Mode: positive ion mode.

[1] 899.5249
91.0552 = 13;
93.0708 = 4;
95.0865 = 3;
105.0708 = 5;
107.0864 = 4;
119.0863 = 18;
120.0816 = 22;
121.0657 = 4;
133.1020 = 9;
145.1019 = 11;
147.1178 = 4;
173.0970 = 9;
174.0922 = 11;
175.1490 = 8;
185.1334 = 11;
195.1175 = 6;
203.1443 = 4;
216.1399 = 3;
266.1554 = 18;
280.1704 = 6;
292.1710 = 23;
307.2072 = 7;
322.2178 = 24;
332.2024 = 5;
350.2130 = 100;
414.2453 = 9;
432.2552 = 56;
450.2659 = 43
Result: Composition C56H71N2O8+; not identified further. tR 4.5 min.
Annotated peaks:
- 91.0552 C7H7+
- 105.0708 C8H9+
- 107.0864 C8H11+
- 119.0863 C9H11+
- 120.0816 C8H10N+
- 121.0657 C8H9O+
- 133.1020 C10H13+
- 145.1019 C11H13+
- 173.0970 C12H13O+
- 174.0922 C11H12NO+
- 175.1490 C13H19+
- 185.1334 C14H17+
- 195.1175 C15H15+
- 203.1443 C14H19O+
- 266.1554 C18H20NO+
- 280.1704 C19H22NO+
- 292.1710 C20H22NO+
- 307.2072 C22H27O+
- 322.2178 C22H28NO+
- 332.2024 C23H26NO+
- 350.2130 C23H28NO2+
- 414.2453 C28H32NO2+
- 432.2552 C28H34NO3+
- 450.2659 C28H36NO4+

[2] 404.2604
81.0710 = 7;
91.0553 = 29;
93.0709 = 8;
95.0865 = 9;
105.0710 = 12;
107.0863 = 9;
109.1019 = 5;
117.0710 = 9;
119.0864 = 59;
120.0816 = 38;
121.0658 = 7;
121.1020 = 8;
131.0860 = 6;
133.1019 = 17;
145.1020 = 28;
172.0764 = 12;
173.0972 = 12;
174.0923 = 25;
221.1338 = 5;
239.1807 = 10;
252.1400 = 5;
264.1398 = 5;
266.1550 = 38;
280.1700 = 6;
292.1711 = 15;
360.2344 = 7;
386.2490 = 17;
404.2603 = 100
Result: Composition C27H34NO2+; not identified further. tR 4.6 min.
Annotated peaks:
- 81.0710 C6H9+
- 91.0553 C7H7+
- 93.0709 C7H9+
- 95.0865 C7H11+
- 105.0710 C8H9+
- 107.0863 C8H11+
- 109.1019 C8H13+
- 117.0710 C9H9+
- 119.0864 C9H11+
- 120.0816 C8H10N+
- 121.0658 C8H9O+
- 121.1020 C9H13+
- 131.0860 C10H11+
- 133.1019 C10H13+
- 145.1020 C11H13+
- 172.0764 C11H10NO+
- 173.0972 C12H13O+
- 174.0923 C11H12NO+
- 221.1338 C17H17+
- 239.1807 C18H23+
- 252.1400 C17H18NO+
- 264.1398 C18H18NO+
- 266.1550 C18H20NO+
- 280.1700 C19H22NO+
- 292.1711 C20H22NO+
- 360.2344 C25H30NO+ loss of C2H4O
- 386.2490 C27H32NO+ loss of H2O
- 404.2603 precursor

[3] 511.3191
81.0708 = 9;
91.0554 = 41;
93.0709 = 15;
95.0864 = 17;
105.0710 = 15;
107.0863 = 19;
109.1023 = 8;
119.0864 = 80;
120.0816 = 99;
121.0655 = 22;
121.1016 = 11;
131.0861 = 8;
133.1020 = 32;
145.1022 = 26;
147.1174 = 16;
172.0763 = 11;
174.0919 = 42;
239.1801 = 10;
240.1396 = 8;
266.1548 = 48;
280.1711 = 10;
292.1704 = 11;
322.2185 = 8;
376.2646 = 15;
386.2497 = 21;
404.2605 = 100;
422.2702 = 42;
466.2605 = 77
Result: Composition C30H43N2O5+; not identified further. tR 4.6 min.
Annotated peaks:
- 81.0708 C6H9+
- 91.0554 C7H7+
- 93.0709 C7H9+
- 95.0864 C7H11+
- 105.0710 C8H9+
- 107.0863 C8H11+
- 109.1023 C8H13+
- 119.0864 C9H11+
- 120.0816 C8H10N+
- 121.0655 C8H9O+
- 121.1016 C9H13+
- 131.0861 C10H11+
- 133.1020 C10H13+
- 145.1022 C11H13+
- 147.1174 C11H15+
- 172.0763 C11H10NO+
- 174.0919 C11H12NO+
- 239.1801 C18H23+
- 240.1396 C16H18NO+
- 266.1548 C18H20NO+
- 280.1711 C19H22NO+
- 292.1704 C20H22NO+
- 322.2185 C22H28NO+
- 376.2646 C26H34NO+
- 386.2497 C27H32NO+
- 404.2605 C27H34NO2+
- 422.2702 C27H36NO3+ loss of C3H7NO2
- 466.2605 C28H36NO5+ loss of C2H7N

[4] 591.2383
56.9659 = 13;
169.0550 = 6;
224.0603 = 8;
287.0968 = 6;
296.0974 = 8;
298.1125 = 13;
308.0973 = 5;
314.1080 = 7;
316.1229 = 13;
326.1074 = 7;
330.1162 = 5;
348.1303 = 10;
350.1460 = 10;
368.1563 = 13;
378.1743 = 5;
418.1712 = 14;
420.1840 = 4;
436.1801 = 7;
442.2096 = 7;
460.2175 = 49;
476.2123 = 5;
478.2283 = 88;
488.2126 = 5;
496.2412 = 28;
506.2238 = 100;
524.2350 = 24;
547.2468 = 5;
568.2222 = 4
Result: Not annotated. tR 4.6 min.

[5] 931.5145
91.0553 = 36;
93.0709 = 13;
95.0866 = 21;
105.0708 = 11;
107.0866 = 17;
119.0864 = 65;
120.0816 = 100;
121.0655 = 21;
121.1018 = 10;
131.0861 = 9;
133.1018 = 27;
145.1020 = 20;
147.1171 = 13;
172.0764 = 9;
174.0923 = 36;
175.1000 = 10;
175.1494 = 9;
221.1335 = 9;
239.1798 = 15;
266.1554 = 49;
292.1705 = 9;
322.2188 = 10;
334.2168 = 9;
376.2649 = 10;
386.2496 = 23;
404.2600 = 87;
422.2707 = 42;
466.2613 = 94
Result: Composition C56H71N2O10+; not identified further. This ion alone may not settle the call. tR 4.6 min.
Annotated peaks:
- 91.0553 C7H7+
- 93.0709 C7H9+
- 95.0866 C7H11+
- 105.0708 C8H9+
- 107.0866 C8H11+
- 119.0864 C9H11+
- 120.0816 C8H10N+
- 121.0655 C8H9O+
- 121.1018 C9H13+
- 131.0861 C10H11+
- 133.1018 C10H13+
- 145.1020 C11H13+
- 147.1171 C11H15+
- 172.0764 C11H10NO+
- 174.0923 C11H12NO+
- 175.1494 C13H19+
- 221.1335 C17H17+
- 239.1798 C18H23+
- 266.1554 C18H20NO+
- 292.1705 C20H22NO+
- 322.2188 C22H28NO+
- 334.2168 C23H28NO+
- 376.2649 C26H34NO+
- 386.2496 C27H32NO+
- 404.2600 C27H34NO2+
- 422.2707 C27H36NO3+
- 466.2613 C28H36NO5+

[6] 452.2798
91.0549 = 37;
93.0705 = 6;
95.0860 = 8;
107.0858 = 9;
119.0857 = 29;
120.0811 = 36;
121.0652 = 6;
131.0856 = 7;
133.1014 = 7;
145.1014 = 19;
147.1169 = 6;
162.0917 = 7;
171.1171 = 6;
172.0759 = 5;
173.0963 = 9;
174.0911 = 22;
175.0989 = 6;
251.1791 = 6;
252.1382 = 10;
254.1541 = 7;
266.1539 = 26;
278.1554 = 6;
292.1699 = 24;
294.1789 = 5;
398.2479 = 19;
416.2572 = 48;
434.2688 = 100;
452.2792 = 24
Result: C28H38NO4+; most likely C28H37NO4 as [M+H]+. No structure assigned. tR 4.7 min.
Annotated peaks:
- 91.0549 C7H7+
- 93.0705 C7H9+
- 95.0860 C7H11+
- 107.0858 C8H11+
- 119.0857 C9H11+
- 120.0811 C8H10N+
- 121.0652 C8H9O+
- 131.0856 C10H11+
- 133.1014 C10H13+
- 145.1014 C11H13+
- 147.1169 C11H15+
- 162.0917 C10H12NO+
- 171.1171 C13H15+
- 172.0759 C11H10NO+
- 173.0963 C12H13O+
- 174.0911 C11H12NO+
- 251.1791 C19H23+
- 252.1382 C17H18NO+
- 254.1541 C17H20NO+
- 266.1539 C18H20NO+
- 278.1554 C19H20NO+
- 292.1699 C20H22NO+
- 398.2479 C28H32NO+ loss of 3 H2O
- 416.2572 C28H34NO2+ loss of 2 H2O
- 434.2688 C28H36NO3+ loss of H2O
- 452.2792 precursor

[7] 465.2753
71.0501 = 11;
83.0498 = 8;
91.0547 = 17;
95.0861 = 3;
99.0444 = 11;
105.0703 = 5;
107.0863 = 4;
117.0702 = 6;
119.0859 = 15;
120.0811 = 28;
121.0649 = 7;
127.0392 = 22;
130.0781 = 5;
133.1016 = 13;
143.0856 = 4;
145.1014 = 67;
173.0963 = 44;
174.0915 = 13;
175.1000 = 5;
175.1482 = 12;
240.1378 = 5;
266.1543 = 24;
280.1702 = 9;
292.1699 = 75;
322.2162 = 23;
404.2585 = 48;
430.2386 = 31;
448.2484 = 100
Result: Composition C28H37N2O4+; not identified further. tR 4.7 min.
Possible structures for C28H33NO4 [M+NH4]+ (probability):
- 0.22 arthriniumnin A, CC1=CCC(=O)OC23C(=O)NC(Cc4ccccc4)C2C(C)C(C)=CC3C=CCC(C)C1=O
- 0.78 something else
Annotated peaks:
- 71.0501 C4H7O+
- 83.0498 C5H7O+
- 91.0547 C7H7+
- 99.0444 C5H7O2+
- 105.0703 C8H9+
- 107.0863 C8H11+
- 117.0702 C9H9+
- 119.0859 C9H11+
- 120.0811 C8H10N+
- 121.0649 C8H9O+
- 127.0392 C6H7O3+
- 133.1016 C10H13+
- 143.0856 C11H11+
- 145.1014 C11H13+
- 173.0963 C12H13O+
- 174.0915 C11H12NO+
- 175.1482 C13H19+
- 240.1378 C16H18NO+
- 266.1543 C18H20NO+
- 280.1702 C19H22NO+
- 292.1699 C20H22NO+
- 322.2162 C22H28NO+
- 404.2585 C27H34NO2+ loss of CH3NO2
- 430.2386 C28H32NO3+ loss of H2O + NH3
- 448.2484 C28H34NO4+ loss of NH3

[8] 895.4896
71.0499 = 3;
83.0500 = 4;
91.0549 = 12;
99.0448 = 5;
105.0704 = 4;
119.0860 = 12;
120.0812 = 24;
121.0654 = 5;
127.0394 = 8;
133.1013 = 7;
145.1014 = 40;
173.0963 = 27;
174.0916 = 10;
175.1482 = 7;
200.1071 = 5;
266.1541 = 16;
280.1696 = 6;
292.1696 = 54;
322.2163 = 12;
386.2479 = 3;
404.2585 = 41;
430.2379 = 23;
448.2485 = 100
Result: Composition C56H67N2O8+; not identified further. This ion alone may not settle the call. tR 4.7 min.
Annotated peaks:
- 83.0500 C5H7O+
- 91.0549 C7H7+
- 99.0448 C5H7O2+
- 119.0860 C9H11+
- 120.0812 C8H10N+
- 121.0654 C8H9O+
- 127.0394 C6H7O3+
- 133.1013 C10H13+
- 145.1014 C11H13+
- 173.0963 C12H13O+
- 174.0916 C11H12NO+
- 175.1482 C13H19+
- 200.1071 C13H14NO+
- 266.1541 C18H20NO+
- 280.1696 C19H22NO+
- 292.1696 C20H22NO+
- 322.2163 C22H28NO+
- 404.2585 C27H34NO2+
- 430.2379 C28H32NO3+
- 448.2485 C28H34NO4+

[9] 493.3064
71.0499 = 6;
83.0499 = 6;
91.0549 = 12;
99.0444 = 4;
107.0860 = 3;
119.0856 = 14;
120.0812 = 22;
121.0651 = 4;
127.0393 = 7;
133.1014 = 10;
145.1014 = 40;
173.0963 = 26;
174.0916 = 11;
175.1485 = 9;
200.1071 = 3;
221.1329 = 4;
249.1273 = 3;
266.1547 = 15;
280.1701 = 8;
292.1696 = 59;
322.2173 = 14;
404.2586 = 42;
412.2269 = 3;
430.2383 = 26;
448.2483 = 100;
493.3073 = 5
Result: Composition C30H41N2O4+; not identified further. tR 4.7 min.
Annotated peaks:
- 71.0499 C4H7O+
- 83.0499 C5H7O+
- 91.0549 C7H7+
- 119.0856 C9H11+
- 120.0812 C8H10N+
- 121.0651 C8H9O+
- 127.0393 C6H7O3+
- 133.1014 C10H13+
- 145.1014 C11H13+
- 173.0963 C12H13O+
- 174.0916 C11H12NO+
- 175.1485 C13H19+
- 266.1547 C18H20NO+
- 280.1701 C19H22NO+
- 292.1696 C20H22NO+
- 322.2173 C22H28NO+
- 404.2586 C27H34NO2+ loss of C3H7NO2
- 430.2383 C28H32NO3+ loss of C2H9NO
- 448.2483 C28H34NO4+ loss of C2H7N
- 493.3073 precursor

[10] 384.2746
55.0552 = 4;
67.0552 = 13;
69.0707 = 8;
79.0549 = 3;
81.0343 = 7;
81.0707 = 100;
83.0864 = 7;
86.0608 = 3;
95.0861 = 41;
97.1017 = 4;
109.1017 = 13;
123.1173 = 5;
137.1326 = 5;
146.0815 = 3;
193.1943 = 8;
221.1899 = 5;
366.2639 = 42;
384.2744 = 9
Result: C21H38NO5+; most likely C21H37NO5 as [M+H]+. No structure assigned. tR 4.7 min.
Annotated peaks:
- 67.0552 C5H7+
- 69.0707 C5H9+
- 81.0343 C5H5O+
- 81.0707 C6H9+
- 83.0864 C6H11+
- 95.0861 C7H11+
- 97.1017 C7H13+
- 109.1017 C8H13+
- 123.1173 C9H15+
- 137.1326 C10H17+
- 221.1899 C15H25O+
- 366.2639 C21H36NO4+ loss of H2O
- 384.2744 precursor

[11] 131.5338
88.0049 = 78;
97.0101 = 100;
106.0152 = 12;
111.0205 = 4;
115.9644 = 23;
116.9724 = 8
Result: Unassigned. tR 4.7 min.

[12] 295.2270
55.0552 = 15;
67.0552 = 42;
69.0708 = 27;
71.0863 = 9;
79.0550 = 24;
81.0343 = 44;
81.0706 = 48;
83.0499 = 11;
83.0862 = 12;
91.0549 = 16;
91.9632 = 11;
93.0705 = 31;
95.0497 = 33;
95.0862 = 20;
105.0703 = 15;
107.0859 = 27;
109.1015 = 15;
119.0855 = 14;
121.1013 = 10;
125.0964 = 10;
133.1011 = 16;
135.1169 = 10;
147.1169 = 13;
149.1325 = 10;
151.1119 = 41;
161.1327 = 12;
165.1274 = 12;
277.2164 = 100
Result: Composition C18H31O3+; not identified further. tR 4.7 min.
Annotated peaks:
- 55.0552 C4H7+
- 67.0552 C5H7+
- 69.0708 C5H9+
- 71.0863 C5H11+
- 79.0550 C6H7+
- 81.0343 C5H5O+
- 81.0706 C6H9+
- 83.0499 C5H7O+
- 83.0862 C6H11+
- 91.0549 C7H7+
- 93.0705 C7H9+
- 95.0497 C6H7O+
- 95.0862 C7H11+
- 105.0703 C8H9+
- 107.0859 C8H11+
- 109.1015 C8H13+
- 119.0855 C9H11+
- 121.1013 C9H13+
- 125.0964 C8H13O+
- 133.1011 C10H13+
- 135.1169 C10H15+
- 147.1169 C11H15+
- 149.1325 C11H17+
- 151.1119 C10H15O+
- 161.1327 C12H17+
- 165.1274 C11H17O+
- 277.2164 C18H29O2+ loss of H2O

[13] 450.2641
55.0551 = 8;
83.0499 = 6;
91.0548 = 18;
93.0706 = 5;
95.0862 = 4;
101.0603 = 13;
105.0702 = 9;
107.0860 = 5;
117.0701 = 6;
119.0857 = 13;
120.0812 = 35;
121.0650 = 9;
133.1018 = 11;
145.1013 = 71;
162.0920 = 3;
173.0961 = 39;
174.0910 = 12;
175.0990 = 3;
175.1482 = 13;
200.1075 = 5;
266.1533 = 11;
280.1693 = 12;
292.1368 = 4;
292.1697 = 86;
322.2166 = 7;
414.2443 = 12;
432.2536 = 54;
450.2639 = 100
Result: Composition C28H36NO4+; not identified further. tR 4.7 min.
Annotated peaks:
- 55.0551 C4H7+
- 83.0499 C5H7O+
- 91.0548 C7H7+
- 93.0706 C7H9+
- 95.0862 C7H11+
- 101.0603 C5H9O2+
- 105.0702 C8H9+
- 107.0860 C8H11+
- 117.0701 C9H9+
- 119.0857 C9H11+
- 120.0812 C8H10N+
- 121.0650 C8H9O+
- 133.1018 C10H13+
- 145.1013 C11H13+
- 173.0961 C12H13O+
- 174.0910 C11H12NO+
- 175.1482 C13H19+
- 200.1075 C13H14NO+
- 266.1533 C18H20NO+
- 280.1693 C19H22NO+
- 292.1697 C20H22NO+
- 322.2166 C22H28NO+
- 414.2443 C28H32NO2+ loss of 2 H2O
- 432.2536 C28H34NO3+ loss of H2O
- 450.2639 precursor

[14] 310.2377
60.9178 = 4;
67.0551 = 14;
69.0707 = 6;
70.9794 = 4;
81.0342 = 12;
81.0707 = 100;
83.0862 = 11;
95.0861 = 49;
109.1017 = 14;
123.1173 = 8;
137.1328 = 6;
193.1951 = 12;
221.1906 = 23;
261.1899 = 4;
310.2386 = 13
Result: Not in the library, but it fragments like *NC(CO)C(=O)O with * = one 10:2 alkyl chain offset by +68.0626 = +C5H8. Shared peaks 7, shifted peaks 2. That gives C18H31NO3 ([M+H]+). The formula is firmer than the structure. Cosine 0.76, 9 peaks. tR 4.8 min.
Annotated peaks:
- 67.0551 C5H7+
- 69.0707 C5H9+
- 81.0707 C6H9+
- 83.0862 C6H11+
- 95.0861 C7H11+
- 109.1017 C8H13+
- 123.1173 C9H15+
- 137.1328 C10H17+
- 221.1906 C15H25O+ loss of C3H7NO2
- 310.2386 precursor

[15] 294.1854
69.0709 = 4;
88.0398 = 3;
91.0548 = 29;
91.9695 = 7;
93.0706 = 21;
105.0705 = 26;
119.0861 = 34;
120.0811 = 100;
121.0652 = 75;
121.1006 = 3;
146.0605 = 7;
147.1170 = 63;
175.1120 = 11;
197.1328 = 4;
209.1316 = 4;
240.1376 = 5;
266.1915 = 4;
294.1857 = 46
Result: Composition C20H24NO+; not identified further. tR 4.8 min.
Annotated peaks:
- 69.0709 C5H9+
- 91.0548 C7H7+
- 93.0706 C7H9+
- 105.0705 C8H9+
- 119.0861 C9H11+
- 120.0811 C8H10N+
- 121.0652 C8H9O+
- 146.0605 C9H8NO+
- 147.1170 C11H15+
- 175.1120 C12H15O+
- 197.1328 C15H17+ loss of C5H7NO
- 240.1376 C16H18NO+ loss of C4H6
- 294.1857 precursor

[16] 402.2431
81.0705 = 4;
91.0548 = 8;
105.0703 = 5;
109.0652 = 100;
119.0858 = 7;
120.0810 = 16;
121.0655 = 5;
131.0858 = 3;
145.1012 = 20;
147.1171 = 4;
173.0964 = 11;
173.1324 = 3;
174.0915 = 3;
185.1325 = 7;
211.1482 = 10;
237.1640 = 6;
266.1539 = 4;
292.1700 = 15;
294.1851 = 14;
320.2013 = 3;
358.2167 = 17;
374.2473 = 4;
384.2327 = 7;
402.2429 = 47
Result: Composition C27H32NO2+; not identified further. tR 4.8 min.
Annotated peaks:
- 81.0705 C6H9+
- 91.0548 C7H7+
- 105.0703 C8H9+
- 109.0652 C7H9O+
- 119.0858 C9H11+
- 120.0810 C8H10N+
- 121.0655 C8H9O+
- 145.1012 C11H13+
- 147.1171 C11H15+
- 173.0964 C12H13O+
- 185.1325 C14H17+
- 211.1482 C16H19+
- 237.1640 C18H21+
- 266.1539 C18H20NO+
- 292.1700 C20H22NO+
- 294.1851 C20H24NO+
- 358.2167 C25H28NO+ loss of C2H4O
- 384.2327 C27H30NO+ loss of H2O
- 402.2429 precursor

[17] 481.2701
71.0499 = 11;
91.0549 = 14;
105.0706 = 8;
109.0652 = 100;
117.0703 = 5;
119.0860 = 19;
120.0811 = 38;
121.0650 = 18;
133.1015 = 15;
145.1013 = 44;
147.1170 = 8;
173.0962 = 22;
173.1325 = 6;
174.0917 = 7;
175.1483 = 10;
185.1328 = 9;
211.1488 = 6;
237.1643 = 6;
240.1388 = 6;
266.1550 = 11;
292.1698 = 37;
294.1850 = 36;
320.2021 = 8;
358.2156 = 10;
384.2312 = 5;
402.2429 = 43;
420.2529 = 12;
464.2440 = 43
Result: C28H37N2O5+; most likely C28H33NO5 as [M+NH4]+. No structure assigned. tR 4.8 min.
Possible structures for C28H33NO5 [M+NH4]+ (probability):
- 0.21 cytochalasin Z16, CC1=CC2C=CCC(C)C(=O)C(C)C=COC(=O)OC23C(=O)NC(Cc2ccccc2)C3C1C
- 0.79 something else
Annotated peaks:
- 71.0499 C4H7O+
- 91.0549 C7H7+
- 105.0706 C8H9+
- 109.0652 C7H9O+
- 117.0703 C9H9+
- 119.0860 C9H11+
- 120.0811 C8H10N+
- 121.0650 C8H9O+
- 133.1015 C10H13+
- 145.1013 C11H13+
- 147.1170 C11H15+
- 173.0962 C12H13O+
- 173.1325 C13H17+
- 174.0917 C11H12NO+
- 175.1483 C13H19+
- 185.1328 C14H17+
- 211.1488 C16H19+
- 237.1643 C18H21+
- 240.1388 C16H18NO+
- 266.1550 C18H20NO+
- 292.1698 C20H22NO+
- 294.1850 C20H24NO+
- 320.2021 C22H26NO+
- 402.2429 C27H32NO2+ loss of CH5NO3
- 420.2529 C27H34NO3+ loss of CH3NO2
- 464.2440 C28H34NO5+ loss of NH3

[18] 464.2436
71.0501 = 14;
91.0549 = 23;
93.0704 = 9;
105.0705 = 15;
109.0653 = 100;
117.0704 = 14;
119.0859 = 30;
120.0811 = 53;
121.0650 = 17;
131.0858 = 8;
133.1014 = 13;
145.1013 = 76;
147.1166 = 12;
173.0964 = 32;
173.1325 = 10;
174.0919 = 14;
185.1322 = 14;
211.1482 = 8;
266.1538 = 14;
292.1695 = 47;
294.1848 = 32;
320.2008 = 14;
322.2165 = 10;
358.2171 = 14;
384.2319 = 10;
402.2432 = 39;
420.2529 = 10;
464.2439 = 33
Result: Composition C28H34NO5+; not identified further. tR 4.9 min.
Possible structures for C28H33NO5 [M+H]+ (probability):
- 0.25 Arundisin F, CC1=CCOC(=O)OC23C(=O)NC(Cc4ccccc4)C2C(C)C(C)=CC3C=CCC(C)C1=O
- 0.05 CC1=CCC(=O)OC23C(=O)NC(Cc4ccccc4)C2C(C)C2(C)OC2C3C=CCC(C)C1=O
- 0.70 something else
Annotated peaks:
- 71.0501 C4H7O+
- 91.0549 C7H7+
- 93.0704 C7H9+
- 105.0705 C8H9+
- 109.0653 C7H9O+
- 117.0704 C9H9+
- 119.0859 C9H11+
- 120.0811 C8H10N+
- 121.0650 C8H9O+
- 131.0858 C10H11+
- 133.1014 C10H13+
- 145.1013 C11H13+
- 147.1166 C11H15+
- 173.0964 C12H13O+
- 173.1325 C13H17+
- 174.0919 C11H12NO+
- 185.1322 C14H17+
- 211.1482 C16H19+
- 266.1538 C18H20NO+
- 292.1695 C20H22NO+
- 294.1848 C20H24NO+
- 320.2008 C22H26NO+
- 322.2165 C22H28NO+
- 358.2171 C25H28NO+
- 384.2319 C27H30NO+ loss of CH4O4
- 402.2432 C27H32NO2+ loss of CH2O3
- 420.2529 C27H34NO3+ loss of CO2
- 464.2439 precursor

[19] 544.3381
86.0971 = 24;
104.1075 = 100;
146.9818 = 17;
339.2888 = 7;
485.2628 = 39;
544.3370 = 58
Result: LPC 18:1, C26H52NO7P, [M+Na]+ (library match). The chain is known only by its carbons and double bonds. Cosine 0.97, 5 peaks. tR 4.9 min.
Annotated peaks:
- 86.0971 C5H12N+
- 104.1075 C5H14NO+
- 146.9818 C2H5NaO4P+
- 485.2628 C23H43NaO7P+ loss of C3H9N
- 544.3370 precursor

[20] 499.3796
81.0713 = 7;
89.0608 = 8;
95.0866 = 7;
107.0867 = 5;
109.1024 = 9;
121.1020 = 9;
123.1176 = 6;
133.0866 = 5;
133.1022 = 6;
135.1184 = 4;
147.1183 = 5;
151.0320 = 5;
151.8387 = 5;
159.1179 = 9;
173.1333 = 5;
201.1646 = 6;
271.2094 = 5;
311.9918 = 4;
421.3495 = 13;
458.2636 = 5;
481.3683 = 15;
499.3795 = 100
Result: Composition C32H51O4+; not identified further. tR 5.0 min.
Annotated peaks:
- 95.0866 C7H11+
- 107.0867 C8H11+
- 109.1024 C8H13+
- 121.1020 C9H13+
- 123.1176 C9H15+
- 133.1022 C10H13+
- 147.1183 C11H15+
- 159.1179 C12H15+
- 173.1333 C13H17+
- 201.1646 C15H21+
- 421.3495 C30H45O+ loss of C2H6O3
- 481.3683 C32H49O3+ loss of H2O
- 499.3795 precursor

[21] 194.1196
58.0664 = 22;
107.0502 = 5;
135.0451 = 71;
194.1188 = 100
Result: Composition C11H16NO2+; not identified further. tR 5.1 min.
Annotated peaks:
- 107.0502 C7H7O+ loss of C4H9NO
- 135.0451 C8H7O2+ loss of C3H9N
- 194.1188 precursor

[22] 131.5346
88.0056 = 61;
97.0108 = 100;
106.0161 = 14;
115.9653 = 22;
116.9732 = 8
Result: Unassigned. tR 5.2 min.

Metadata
Source: Solanum tuberosum
Instrument: Orbitrap
This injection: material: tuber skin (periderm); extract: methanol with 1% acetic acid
